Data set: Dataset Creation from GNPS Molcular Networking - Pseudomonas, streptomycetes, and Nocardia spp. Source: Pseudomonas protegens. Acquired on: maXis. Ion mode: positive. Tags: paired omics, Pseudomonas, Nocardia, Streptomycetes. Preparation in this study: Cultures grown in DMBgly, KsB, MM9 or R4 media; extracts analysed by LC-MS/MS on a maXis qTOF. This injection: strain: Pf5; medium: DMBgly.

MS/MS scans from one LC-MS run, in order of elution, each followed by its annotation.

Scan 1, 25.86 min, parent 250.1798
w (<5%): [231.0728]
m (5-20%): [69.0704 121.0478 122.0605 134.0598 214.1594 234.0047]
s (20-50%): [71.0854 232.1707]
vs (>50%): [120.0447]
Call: Likely formula C15H23NO2 ([M+H]+, ion C15H24NO2+). Class: Benzene and substituted derivatives. Confidence 0.99.

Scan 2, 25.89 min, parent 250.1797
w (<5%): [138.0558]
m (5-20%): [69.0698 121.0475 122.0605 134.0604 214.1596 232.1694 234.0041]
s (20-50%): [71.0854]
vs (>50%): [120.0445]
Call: Likely formula C15H23NO2 ([M+H]+, ion C15H24NO2+). Class: Benzene and substituted derivatives. Confidence 1.00.

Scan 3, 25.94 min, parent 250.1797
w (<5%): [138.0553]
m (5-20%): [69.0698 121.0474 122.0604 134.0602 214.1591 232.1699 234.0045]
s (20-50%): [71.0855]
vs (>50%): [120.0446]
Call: Likely formula C15H23NO2 ([M+H]+, ion C15H24NO2+). Class: Benzene and substituted derivatives. Confidence 1.00.

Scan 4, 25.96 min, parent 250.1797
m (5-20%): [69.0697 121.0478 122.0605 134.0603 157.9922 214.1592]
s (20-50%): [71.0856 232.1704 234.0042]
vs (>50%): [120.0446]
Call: Likely formula C15H23NO2 ([M+H]+, ion C15H24NO2+). Confidence 1.00.

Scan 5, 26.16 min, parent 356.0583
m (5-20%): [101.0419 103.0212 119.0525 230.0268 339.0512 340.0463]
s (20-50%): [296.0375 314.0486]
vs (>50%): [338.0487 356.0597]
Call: Likely formula C18H13NO5S ([M+H]+, ion C18H14NO5S+). Confidence 0.91.

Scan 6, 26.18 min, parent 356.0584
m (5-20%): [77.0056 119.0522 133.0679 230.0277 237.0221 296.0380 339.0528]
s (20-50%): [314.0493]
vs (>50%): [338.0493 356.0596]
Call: Likely formula C18H13NO5S ([M+H]+, ion C18H14NO5S+). Confidence 0.92.

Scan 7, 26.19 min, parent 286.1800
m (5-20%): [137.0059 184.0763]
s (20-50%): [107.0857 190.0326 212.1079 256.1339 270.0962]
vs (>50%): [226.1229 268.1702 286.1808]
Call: Likely formula C18H23NO2 ([M+H]+, ion C18H24NO2+). Confidence 0.86.

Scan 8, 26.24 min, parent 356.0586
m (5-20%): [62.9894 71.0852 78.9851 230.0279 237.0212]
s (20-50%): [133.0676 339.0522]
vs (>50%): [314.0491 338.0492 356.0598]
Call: Likely formula C18H13NO5S ([M+H]+, ion C18H14NO5S+). Confidence 0.91.

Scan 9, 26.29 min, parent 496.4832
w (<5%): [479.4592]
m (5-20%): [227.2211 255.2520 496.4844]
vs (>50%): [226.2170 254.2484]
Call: Likely formula C30H61N3O2 ([M+H]+, ion C30H62N3O2+). Class: Fatty Acyls. Confidence 0.99.
Structure candidates for C30H61N3O2 [M+H]+, most likely first: CCCCCCCCCCCCCC(=O)NCCNCCNC(=O)CCCCCCCCCCC (in silico): 0.22; none of these: 0.78

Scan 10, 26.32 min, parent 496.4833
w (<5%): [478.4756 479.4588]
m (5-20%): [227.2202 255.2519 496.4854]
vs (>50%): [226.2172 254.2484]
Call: Likely formula C30H61N3O2 ([M+H]+, ion C30H62N3O2+). Class: Fatty Acyls. Confidence 0.99.
Structure candidates for C30H61N3O2 [M+H]+, most likely first: CCCCCCCCCCCCCC(=O)NCCNCCNC(=O)CCCCCCCCCCC (in silico): 0.22; none of these: 0.78

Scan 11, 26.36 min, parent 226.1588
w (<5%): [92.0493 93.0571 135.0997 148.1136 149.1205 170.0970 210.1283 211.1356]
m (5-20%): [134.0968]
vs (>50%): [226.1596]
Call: Composition C16H20N+; not identified further. Class: Benzene and substituted derivatives. Confidence 1.00.

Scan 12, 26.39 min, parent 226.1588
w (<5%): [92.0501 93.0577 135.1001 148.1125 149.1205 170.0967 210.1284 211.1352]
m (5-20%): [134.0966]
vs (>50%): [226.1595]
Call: Composition C16H20N+; not identified further. Confidence 1.00.

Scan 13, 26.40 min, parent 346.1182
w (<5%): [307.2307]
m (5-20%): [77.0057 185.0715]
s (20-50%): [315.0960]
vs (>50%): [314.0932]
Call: Likely formula C20H15N3O3 ([M+H]+, ion C20H16N3O3+). Confidence 1.00.

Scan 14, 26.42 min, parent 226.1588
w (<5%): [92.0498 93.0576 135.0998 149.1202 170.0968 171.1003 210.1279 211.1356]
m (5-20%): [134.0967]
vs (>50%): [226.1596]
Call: Composition C16H20N+; not identified further. Class: Benzene and substituted derivatives. Confidence 1.00.

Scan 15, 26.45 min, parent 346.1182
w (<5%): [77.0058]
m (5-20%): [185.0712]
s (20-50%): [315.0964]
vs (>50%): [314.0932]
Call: Likely formula C20H15N3O3 ([M+H]+, ion C20H16N3O3+). Confidence 1.00.

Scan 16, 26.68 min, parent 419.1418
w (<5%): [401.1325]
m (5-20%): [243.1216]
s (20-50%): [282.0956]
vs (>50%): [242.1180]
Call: Likely formula C24H22N2O3S ([M+H]+, ion C24H23N2O3S+). Confidence 0.93.

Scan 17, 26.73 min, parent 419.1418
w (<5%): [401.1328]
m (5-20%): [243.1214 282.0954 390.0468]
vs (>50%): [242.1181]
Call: Likely formula C24H22N2O3S ([M+H]+, ion C24H23N2O3S+). Confidence 0.93.

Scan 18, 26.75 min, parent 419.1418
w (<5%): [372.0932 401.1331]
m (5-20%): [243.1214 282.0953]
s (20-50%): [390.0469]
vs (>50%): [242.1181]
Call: Likely formula C24H22N2O3S ([M+H]+, ion C24H23N2O3S+). Confidence 0.93.

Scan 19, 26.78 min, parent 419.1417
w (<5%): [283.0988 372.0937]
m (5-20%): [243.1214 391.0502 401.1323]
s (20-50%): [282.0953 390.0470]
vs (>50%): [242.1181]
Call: Likely formula C24H22N2O3S ([M+H]+, ion C24H23N2O3S+). Confidence 0.92.

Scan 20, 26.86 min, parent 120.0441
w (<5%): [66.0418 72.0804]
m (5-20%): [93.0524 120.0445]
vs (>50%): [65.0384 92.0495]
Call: Composition C7H6NO+; not identified further. Confidence 1.00.

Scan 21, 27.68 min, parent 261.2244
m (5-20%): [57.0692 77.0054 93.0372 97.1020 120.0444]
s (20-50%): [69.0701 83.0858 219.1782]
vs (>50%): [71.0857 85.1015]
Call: Likely formula C15H32OS ([M+H]+, ion C15H33OS+). Confidence 0.94.
Structure candidates for C15H32OS [M+H]+, most likely first: 1-propylsulfinyldodecane, CCCCCCCCCCCCS(=O)CCC: 0.21; none of these: 0.79

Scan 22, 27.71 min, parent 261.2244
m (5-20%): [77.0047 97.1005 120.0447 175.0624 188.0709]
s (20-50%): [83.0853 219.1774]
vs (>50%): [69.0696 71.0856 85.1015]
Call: Likely formula C15H32OS ([M+H]+, ion C15H33OS+). Confidence 0.93.
Structure candidates for C15H32OS [M+H]+, most likely first: 1-propylsulfinyldodecane, CCCCCCCCCCCCS(=O)CCC: 0.21; none of these: 0.79

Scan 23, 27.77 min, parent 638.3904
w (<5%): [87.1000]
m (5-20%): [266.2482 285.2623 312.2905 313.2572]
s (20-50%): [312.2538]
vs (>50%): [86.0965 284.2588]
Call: Unknown.

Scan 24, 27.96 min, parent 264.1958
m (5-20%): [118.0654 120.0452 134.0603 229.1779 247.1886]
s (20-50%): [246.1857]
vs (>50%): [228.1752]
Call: Composition C16H26NO2+; not identified further. Class: Benzene and substituted derivatives. Confidence 1.00.

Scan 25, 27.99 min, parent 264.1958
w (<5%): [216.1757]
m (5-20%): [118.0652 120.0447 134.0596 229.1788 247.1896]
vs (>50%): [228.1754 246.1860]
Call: Composition C16H26NO2+; not identified further. Class: Benzene and substituted derivatives. Confidence 1.00.

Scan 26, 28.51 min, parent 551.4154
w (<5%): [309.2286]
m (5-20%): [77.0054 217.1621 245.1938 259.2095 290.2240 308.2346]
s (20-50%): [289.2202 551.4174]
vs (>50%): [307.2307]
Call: Likely formula C30H62O4S2 ([M+H]+, ion C30H63O4S2+). Confidence 0.91.
Structure candidates for C30H62O4S2 [M+H]+, most likely first: CCCCCCCCCCCCS(=O)CCOCCOCCS(=O)CCCCCCCCCCCC (in silico): 0.19; none of these: 0.81

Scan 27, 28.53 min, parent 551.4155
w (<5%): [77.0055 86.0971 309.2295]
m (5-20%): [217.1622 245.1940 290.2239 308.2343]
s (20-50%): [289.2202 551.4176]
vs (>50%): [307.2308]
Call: Likely formula C30H62O4S2 ([M+H]+, ion C30H63O4S2+). Confidence 0.91.
Structure candidates for C30H62O4S2 [M+H]+, most likely first: CCCCCCCCCCCCS(=O)CCOCCOCCS(=O)CCCCCCCCCCCC (in silico): 0.19; none of these: 0.81

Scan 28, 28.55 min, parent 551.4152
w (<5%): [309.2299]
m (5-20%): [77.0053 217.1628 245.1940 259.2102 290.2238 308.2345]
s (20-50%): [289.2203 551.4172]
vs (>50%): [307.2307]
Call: Likely formula C30H62O4S2 ([M+H]+, ion C30H63O4S2+). Confidence 0.91.
Structure candidates for C30H62O4S2 [M+H]+, most likely first: CCCCCCCCCCCCS(=O)CCOCCOCCS(=O)CCCCCCCCCCCC (in silico): 0.19; none of these: 0.81

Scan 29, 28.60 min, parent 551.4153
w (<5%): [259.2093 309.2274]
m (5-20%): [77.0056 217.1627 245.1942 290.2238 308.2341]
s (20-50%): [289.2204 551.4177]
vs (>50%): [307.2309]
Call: Likely formula C30H62O4S2 ([M+H]+, ion C30H63O4S2+). Confidence 0.91.
Structure candidates for C30H62O4S2 [M+H]+, most likely first: CCCCCCCCCCCCS(=O)CCOCCOCCS(=O)CCCCCCCCCCCC (in silico): 0.19; none of these: 0.81

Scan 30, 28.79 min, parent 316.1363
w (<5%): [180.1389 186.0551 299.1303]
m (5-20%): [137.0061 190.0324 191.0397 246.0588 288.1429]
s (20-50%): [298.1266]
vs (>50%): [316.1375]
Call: Likely formula C18H21NO2S ([M+H]+, ion C18H22NO2S+). Confidence 0.94.
